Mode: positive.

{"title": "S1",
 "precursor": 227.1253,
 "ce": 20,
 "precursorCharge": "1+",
 "msms": {"114.066": [10000, "C4H8N3O+"]}}
Composition C8H15N6O2+; not identified further. Estimated probability 0.99. Retention time: 574 s.

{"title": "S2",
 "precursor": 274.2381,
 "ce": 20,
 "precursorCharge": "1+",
 "msms": {"274.237": [10000, "precursor"],"162.113": [3318, "C7H16NO3+"],"88.076": [2051, "C4H10NO+"],"256.227": [1630, "C15H30NO2+ (H2O lost)"],"106.087": [1202, "C4H12NO2+"],"70.065": [1064, "C4H8N+"],"102.092": [735, "C5H12NO+"],"95.086": [654, "C7H11+"],"69.070": [416, "C5H9+"],"67.054": [386, "C5H7+"],"85.029": [371, "C4H5O2+"],"81.070": [359, "C6H9+"],"163.115": 294,"257.231": 280,"272.223": 275,"109.102": [206, "C8H13+"],"103.040": [200, "C4H7O3+"],"83.086": [187, "C6H11+"]}}
Composition C15H32NO3+; not identified further. Estimated probability 0.92. Retention time: 574 s.

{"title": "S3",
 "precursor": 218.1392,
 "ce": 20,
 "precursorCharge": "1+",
 "msms": {"85.029": [10000, "C4H5O2+"],"106.087": [2280, "C4H12NO2+"],"218.139": [1942, "precursor"],"143.118": 1097,"159.065": [992, "C7H11O4+ (C3H9N lost)"],"193.998": 804,"216.196": 751,"70.065": [640, "C4H8N+"],"84.081": [559, "C5H10N+"],"95.086": [556, "C7H11+"],"114.066": 552,"88.076": [527, "C4H10NO+"],"102.127": [443, "C6H16N+"]}}
Composition C10H20NO4+; not identified further. Likely class: Fatty Acyls. Estimated probability 0.99. Retention time: 574 s.

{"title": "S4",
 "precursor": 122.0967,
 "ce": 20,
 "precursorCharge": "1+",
 "msms": {"122.097": [10000, "precursor"],"79.055": [954, "C6H7+ (C2H5N lost)"],"107.073": [603, "C7H9N+•"],"106.065": [510, "C7H8N+ (CH4 lost)"],"81.069": [420, "C6H9+ (C2H3N lost)"],"83.061": 404,"120.082": 234,"105.047": 190}}
Composition C8H12N+; not identified further. Likely class: Pyridines and derivatives. Estimated probability 1.00. Retention time: 576 s.

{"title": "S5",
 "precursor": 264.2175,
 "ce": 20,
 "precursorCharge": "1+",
 "msms": {"246.206": [10000, "C13H28NO3+ (H2O lost)"],"264.217": [6826, "precursor"],"228.196": [3345, "C13H26NO2+ (2 H2O lost)"],"88.076": [2800, "C4H10NO+"],"247.210": 1667,"106.087": [1492, "C4H12NO2+"],"70.066": [959, "C4H8N+"],"81.070": [911, "C6H9+"],"102.091": [847, "C5H12NO+"],"132.077": 632,"67.055": [428, "C5H7+"],"229.198": 417}}
Best ion formula, uncertain: C13H30NO4+. Estimated probability 0.59. Retention time: 576 s.

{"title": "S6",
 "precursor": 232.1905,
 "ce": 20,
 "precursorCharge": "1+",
 "msms": {"232.190": [10000, "precursor"],"85.029": [5122, "C4H5O2+"],"70.066": [3740, "C4H8N+"],"88.076": [3118, "C4H10NO+"],"118.087": [2954, "C5H12NO2+"],"114.067": 2812,"214.181": [2467, "C12H24NO2+ (H2O lost)"],"173.108": 2089}}
Composition C12H26NO3+; not identified further. Estimated probability 0.93. Retention time: 577 s.

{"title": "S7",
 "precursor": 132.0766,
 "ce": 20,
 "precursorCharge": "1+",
 "msms": {"90.055": [10000, "C3H8NO2+ (CH2N2 lost)"],"132.077": [5342, "precursor"],"86.060": 835,"87.055": [693, "C3H7N2O+ (CH3NO lost)"]}}
Neutral formula C4H9N3O2 ([M+H]+); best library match Creatine, SMILES CN(CC(=O)O)C(=N)N. Class: Organic acids and derivatives / Carboxylic acids and derivatives. Retention time: 578 s.

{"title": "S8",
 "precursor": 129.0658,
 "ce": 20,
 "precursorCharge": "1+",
 "msms": {"90.055": [10000, "C3H8NO2+ (C2HN lost)"],"83.061": [2173, "C4H7N2+ (CH2O2 lost)"],"86.060": [787, "C4H8NO+ (HNCO lost)"],"68.050": [646, "C4H6N+ (CH3NO2 lost)"],"87.055": [454, "C3H7N2O+ (C2H2O lost)"]}}
Ion C5H9N2O2+, likely [M+H]+ of C5H8N2O2; structure open. Likely class: Carboxylic acids and derivatives. Estimated probability 0.82. Retention time: 579 s.
Ranked candidates for C5H8N2O2 [M+H]+: 0.07 2-Amino-4-cyanobutanoic acid, N#CCCC(N)C(=O)O; 0.04 3-methyl-4,5-dihydro-1H-pyrazole-5-carboxylic acid, CC1=NNC(C(=O)O)C1; 0.04 1,4,5,6-tetrahydropyridazine-6-carboxylic acid, O=C(O)C1CCC=NN1; 0.85 none of these

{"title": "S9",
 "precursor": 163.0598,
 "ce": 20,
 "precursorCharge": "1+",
 "msms": {"85.028": [10000, "C4H5O2+ (C2H6O3 lost)"],"74.023": 7267,"103.039": [5305, "C4H7O3+ (C2H4O2 lost)"],"102.091": 4446,"69.034": [2502, "C4H5O+ (C2H6O4 lost)"]}}
Composition C6H11O5+; not identified further. This ion alone may not settle the call. Estimated probability 0.97. Retention time: 587 s.

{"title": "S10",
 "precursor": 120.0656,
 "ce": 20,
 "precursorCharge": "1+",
 "msms": {"74.060": [10000, "C3H8NO+ (CH2O2 lost)"],"102.055": [1715, "C4H8NO2+ (H2O lost)"],"84.045": [536, "C4H6NO+ (2 H2O lost)"],"118.086": 534,"120.066": [517, "precursor"],"75.064": 466,"103.038": [454, "C4H7O3+ (NH3 lost)"]}}
Composition C4H10NO3+; not identified further. Likely class: Carboxylic acids and derivatives. Estimated probability 1.00. Retention time: 596 s.

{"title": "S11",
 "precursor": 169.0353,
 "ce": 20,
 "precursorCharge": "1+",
 "msms": {"169.036": [10000, "precursor"],"141.041": [5142, "C4H5N4O2+ (CO lost)"],"152.010": 3271,"95.061": 2605,"96.020": [2522, "C3H2N3O+ (C2H3NO2 lost)"],"126.030": [2440, "C4H4N3O2+ (HNCO lost)"],"70.040": 2396,"124.087": 1641,"98.035": [1309, "C3H4N3O+ (C2HNO2 lost)"],"69.009": [1132, "C2HN2O+"],"124.014": [712, "C4H2N3O2+ (CH3NO lost)"]}}
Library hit: Uric acid; C5H4N4O3; [M+H]+; O=c1[nH]c(=O)c2[nH]c(=O)[nH]c2[nH]1. Compound class: Imidazopyrimidines. Retention time: 596 s.

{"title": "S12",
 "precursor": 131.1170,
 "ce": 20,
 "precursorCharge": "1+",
 "msms": {"71.049": [10000, "C4H7O+ (C2H8N2 lost)"],"70.065": [8354, "C4H8N+ (C2H7NO lost)"],"84.045": 7041,"72.081": [5898, "C4H10N+ (C2H5NO lost)"],"88.075": [4312, "C4H10NO+ (C2H5N lost)"],"114.091": [3967, "C6H12NO+ (NH3 lost)"]}}
Ion C6H15N2O+, likely [M+H]+ of C6H14N2O; structure open. Estimated probability 0.75. Retention time: 601 s.

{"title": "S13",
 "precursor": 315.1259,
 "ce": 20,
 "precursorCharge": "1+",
 "msms": {"169.058": 10000,"151.048": [2588, "C5H8N2NaO2+"],"152.031": 2458,"168.076": 2220}}
Composition C10H20N4NaO6+; not identified further. Likely class: Carboxylic acids and derivatives. Estimated probability 0.96. Retention time: 606 s.

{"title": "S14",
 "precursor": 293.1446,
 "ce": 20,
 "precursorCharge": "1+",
 "msms": {"147.077": [10000, "C5H11N2O3+"],"130.050": [6523, "C5H8NO3+"],"84.045": [1798, "C4H6NO+"],"148.080": 591,"101.071": [569, "C4H9N2O+"]}}
Composition C10H21N4O6+; not identified further. Likely class: Carboxylic acids and derivatives. Estimated probability 1.00. Retention time: 609 s.

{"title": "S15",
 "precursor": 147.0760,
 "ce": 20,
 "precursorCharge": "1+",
 "msms": {"84.045": [10000, "C4H6NO+ (CH5NO2 lost)"],"130.050": [4465, "C5H8NO3+ (NH3 lost)"],"85.048": 498,"102.055": [463, "C4H8NO2+ (CH3NO lost)"],"101.071": [440, "C4H9N2O+ (CH2O2 lost)"]}}
Glutamine, C5H10N2O3, [M+H]+, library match (level 2). SMILES N=C(O)CCC(N)C(=O)O. Belongs to Carboxylic acids and derivatives. Retention time: 613 s.

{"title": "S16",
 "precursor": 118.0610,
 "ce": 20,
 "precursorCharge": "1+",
 "msms": {"72.056": 10000,"76.039": [4805, "C2H6NO2+ (CH2N2 lost)"],"118.062": [4031, "precursor"],"101.035": [3982, "C3H5N2O2+ (NH3 lost)"],"74.060": 1967,"73.040": [1813, "C2H5N2O+ (CH3NO lost)"]}}
Ion C3H8N3O2+, likely [M+H]+ of C3H7N3O2; structure open. Likely class: Carboxylic acids and derivatives. Estimated probability 1.00. Retention time: 614 s.

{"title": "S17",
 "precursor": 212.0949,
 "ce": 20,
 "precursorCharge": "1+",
 "msms": {"212.095": [10000, "precursor"],"90.091": [1954, "C4H12NO+"],"72.081": [1556, "C4H10N+"],"123.010": [1376, "C3H7O3S+ (C4H11NO lost)"],"197.096": 1294,"168.070": [1121, "C5H14NO3S+ (C2H4O lost)"]}}
Composition C7H18NO4S+; not identified further. Likely class: Organic sulfonic acids and derivatives. Estimated probability 1.00. Retention time: 615 s.
Ranked candidates for C7H17NO4S [M+H]+: 0.30 C[N+](C)(CCO)CCCS(=O)(=O)[O-]; 0.70 none of these

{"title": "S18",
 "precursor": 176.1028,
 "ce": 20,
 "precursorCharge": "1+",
 "msms": {"70.065": [10000, "C4H8N+"],"113.071": [6719, "C5H9N2O+ (CH5NO2 lost)"],"159.076": [5552, "C6H11N2O3+ (NH3 lost)"],"116.071": [1187, "C5H10NO2+ (piece *CCCC(N)C(=O)O)"],"114.055": [958, "C5H8NO2+ (CH6N2O lost)"],"115.087": [901, "C5H11N2O+ (CH3NO2 lost)"]}}
C6H13N3O3, seen as [M+H]+. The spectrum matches Citrulline, NC(=O)NCCCC(N)C(=O)O (MSI level 2). Compound class: Organic acids and derivatives / Carboxylic acids and derivatives. Retention time: 629 s.

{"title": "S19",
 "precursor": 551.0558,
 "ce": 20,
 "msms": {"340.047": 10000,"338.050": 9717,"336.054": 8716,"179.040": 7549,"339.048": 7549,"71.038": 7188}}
Unassigned. Retention time: 631 s.

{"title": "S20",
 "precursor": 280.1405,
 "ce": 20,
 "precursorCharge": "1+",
 "msms": {"262.128": [10000, "C11H20NO6+ (H2O lost)"],"216.123": [4365, "C10H18NO4+ (CH2O2 + H2O lost)"],"72.081": [2969, "C4H10N+"],"133.060": 2759,"244.117": [2583, "C11H18NO5+ (2 H2O lost)"],"118.087": [1920, "C5H12NO2+"],"130.086": [1791, "C6H12NO2+"],"84.080": [1688, "C5H10N+"],"148.059": 1538,"263.131": 1340,"198.112": [1246, "C10H16NO3+ (CH6O4 lost)"],"87.032": 942,"161.069": 878,"127.040": [869, "C6H7O3+"],"102.092": [857, "C5H12NO+"],"84.045": [790, "C4H6NO+"],"130.051": [765, "C5H8NO3+"],"280.140": [659, "precursor"]}}
Ion C11H22NO7+, likely [M+H]+ of C11H21NO7; structure open. Likely class: Carboxylic acids and derivatives. Estimated probability 0.99. Retention time: 632 s.
Ranked candidates for C11H21NO7 [M+H]+: 0.15 N-(1-Deoxy-1-fructosyl)valine, CC(C)C(NCC1(O)OC(CO)C(O)C1O)C(=O)O; 0.14 N-(1-deoxy-fructopyranos-1-yl)-valine betaine, CC(C)C(NCC1(O)OCC(O)C(O)C1O)C(=O)O; 0.71 none of these

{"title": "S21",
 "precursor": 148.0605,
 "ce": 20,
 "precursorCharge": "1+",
 "msms": {"84.045": [10000, "C4H6NO+ (CH2O2 + H2O lost)"],"102.055": [1910, "C4H8NO2+ (CH2O2 lost)"],"130.051": [1453, "C5H8NO3+ (H2O lost)"]}}
glutamic acid, C5H9NO4, [M+H]+, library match (level 2). SMILES NC(CCC(=O)O)C(=O)O. (Organic acids and derivatives / Carboxylic acids and derivatives) Co-elutes with S20, which gives this ion as a fragment: possibly formed in the source. Retention time: 635 s.

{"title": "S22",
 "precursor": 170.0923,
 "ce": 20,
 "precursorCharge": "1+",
 "msms": {"124.087": [10000, "C6H10N3+ (CH2O2 lost)"],"83.060": [2325, "C4H7N2+ (C3H5NO2 lost)"],"96.068": 2220,"109.076": [2091, "C6H9N2+ (CH3NO2 lost)"],"170.093": [1896, "precursor"],"97.075": [1151, "C5H9N2+ (C2H3NO2 lost)"]}}
Ion C7H12N3O2+, likely [M+H]+ of C7H11N3O2; structure open. Likely class: Carboxylic acids and derivatives. Estimated probability 1.00. Retention time: 636 s.
Ranked candidates for C7H11N3O2 [M+H]+: 0.40 1-Methyl-L-histidine, Cn1cnc(CC(N)C(=O)O)c1; 0.29 3-methylhistidine, Cn1cncc1CC(N)C(=O)O; 0.31 none of these

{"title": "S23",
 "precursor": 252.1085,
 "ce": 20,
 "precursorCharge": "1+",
 "msms": {"234.096": [10000, "C9H16NO6+ (H2O lost)"],"148.061": [9917, "C5H10NO4+"],"102.056": [6597, "C4H8NO2+"],"84.045": [6289, "C4H6NO+"],"216.087": [5005, "C9H14NO5+ (2 H2O lost)"],"90.054": [4587, "C3H8NO2+"],"97.029": [2583, "C5H5O2+"],"130.051": [2529, "C5H8NO3+"]}}
Ion C9H18NO7+, likely [M+H]+ of C9H17NO7; structure open. Estimated probability 0.93. Retention time: 637 s.

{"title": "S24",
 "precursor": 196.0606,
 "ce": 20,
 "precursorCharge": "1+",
 "msms": {"85.029": [10000, "C4H5O2+"],"121.028": [3870, "C7H5O2+ (C2H5NO2 lost)"],"127.039": [3804, "C6H7O3+ (C3H3NO lost)"],"145.049": 3459,"97.028": [3142, "C5H5O2+ (C4H5NO2 lost)"],"69.034": [2610, "C4H5O+"],"99.044": [2292, "C5H7O2+ (C4H3NO2 lost)"]}}
Formula C9H9NO4 ([M+H]+), rings plus double bonds: 6. No structure assigned. Retention time: 639 s.

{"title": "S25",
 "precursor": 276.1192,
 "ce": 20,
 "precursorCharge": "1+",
 "msms": {"130.050": [10000, "C5H8NO3+"],"147.077": [7217, "C5H11N2O3+"],"84.045": [6919, "C4H6NO+"],"276.119": [1316, "precursor"],"101.071": [1117, "C4H9N2O+"],"131.053": 767,"102.055": [757, "C4H8NO2+"],"168.066": [504, "C8H10NO3+"]}}
Composition C10H18N3O6+; not identified further. Likely class: Carboxylic acids and derivatives. Estimated probability 1.00. Retention time: 641 s.

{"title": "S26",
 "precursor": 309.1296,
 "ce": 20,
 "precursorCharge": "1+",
 "msms": {"130.050": [10000, "C5H8NO3+"],"273.109": [9297, "C11H17N2O6+ (2 H2O lost)"],"97.029": [6558, "C5H5O2+"],"291.119": [6221, "C11H19N2O7+ (H2O lost)"],"309.130": [4980, "precursor"],"225.088": [4241, "C10H13N2O4+ (CH8O4 lost)"],"208.060": [4094, "C10H10NO4+"],"84.044": [2913, "C4H6NO+"],"81.034": [2145, "C5H5O+"],"147.077": [1707, "C5H11N2O3+"],"292.102": [1698, "C11H18NO8+ (NH3 lost)"],"142.050": [1543, "C6H8NO3+"],"238.071": [1338, "C11H12NO5+ (H9NO3 lost)"],"192.065": [1232, "C10H10NO3+"],"114.055": [983, "C5H8NO2+"],"274.113": 972,"274.095": 883,"157.061": [842, "C6H9N2O3+"]}}
Ion C11H21N2O8+, likely [M+H]+ of C11H20N2O8; structure open. Likely class: Carboxylic acids and derivatives. Estimated probability 0.98. Retention time: 644 s.
Ranked candidates for C11H20N2O8 [M+H]+: 0.45 NC(=O)CCC(NCC(=O)C(O)C(O)C(O)CO)C(=O)O; 0.03 NC(=O)CCC(NC(C=O)C(O)C(O)C(O)CO)C(=O)O (in silico); 0.52 none of these

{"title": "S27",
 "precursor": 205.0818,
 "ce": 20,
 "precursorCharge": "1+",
 "msms": {"84.045": [10000, "C4H6NO+"],"130.050": [3835, "C5H8NO3+ (C2H5NO2 lost)"],"142.051": [2588, "C6H8NO3+ (CH5NO2 lost)"],"76.040": [1693, "C2H6NO2+"],"85.028": [1490, "C4H5O2+"]}}
Ion C7H13N2O5+, likely [M+H]+ of C7H12N2O5; structure open. Likely class: Carboxylic acids and derivatives. Estimated probability 1.00. Retention time: 644 s.

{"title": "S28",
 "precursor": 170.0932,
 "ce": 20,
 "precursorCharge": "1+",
 "msms": {"124.087": [10000, "C6H10N3+ (CH2O2 lost)"],"96.069": 2263,"109.076": [2106, "C6H9N2+ (CH3NO2 lost)"],"170.093": [1821, "precursor"],"97.075": [1812, "C5H9N2+ (C2H3NO2 lost)"]}}
Ion C7H12N3O2+, likely [M+H]+ of C7H11N3O2; structure open. Likely class: Carboxylic acids and derivatives. Estimated probability 0.98. Retention time: 723 s.
Ranked candidates for C7H11N3O2 [M+H]+: 0.39 1-Methyl-L-histidine, Cn1cnc(CC(N)C(=O)O)c1; 0.29 3-methylhistidine, Cn1cncc1CC(N)C(=O)O; 0.32 none of these

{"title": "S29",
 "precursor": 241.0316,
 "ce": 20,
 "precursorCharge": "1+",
 "msms": {"120.012": [10000, "C3H6NO2S+"],"74.024": [6372, "C2H4NO2+"],"151.984": [6089, "C3H6NO2S2+ (C3H7NO2 lost)"],"122.027": [3799, "C3H8NO2S+"],"74.006": [2732, "C2H4NS+"],"241.032": [1827, "precursor"],"153.980": 1068,"122.007": 616,"121.015": 611}}
Neutral formula C6H12N2O4S2 ([M+H]+); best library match Cystine, SMILES NC(CSSCC(N)C(=O)O)C(=O)O. Class: Organic acids and derivatives / Carboxylic acids and derivatives. Retention time: 723 s.

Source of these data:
Species: Homo sapiens
Mass spectrometer: Bruker Impact II QqTOF
Preparation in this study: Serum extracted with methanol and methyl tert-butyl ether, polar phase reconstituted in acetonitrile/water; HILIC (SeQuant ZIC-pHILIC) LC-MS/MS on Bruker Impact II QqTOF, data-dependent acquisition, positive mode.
Sample: method: HILIC; SeQuant ZIC-pHILIC Column; Bruker Impact II QqTOF; clinical group: decompensated NAFLD-related cirrhosis; material: serum; chromatography: HILIC; SeQuant ZIC-pHILIC Column
Project: Cirrhosis-related metabolomics study
Accession: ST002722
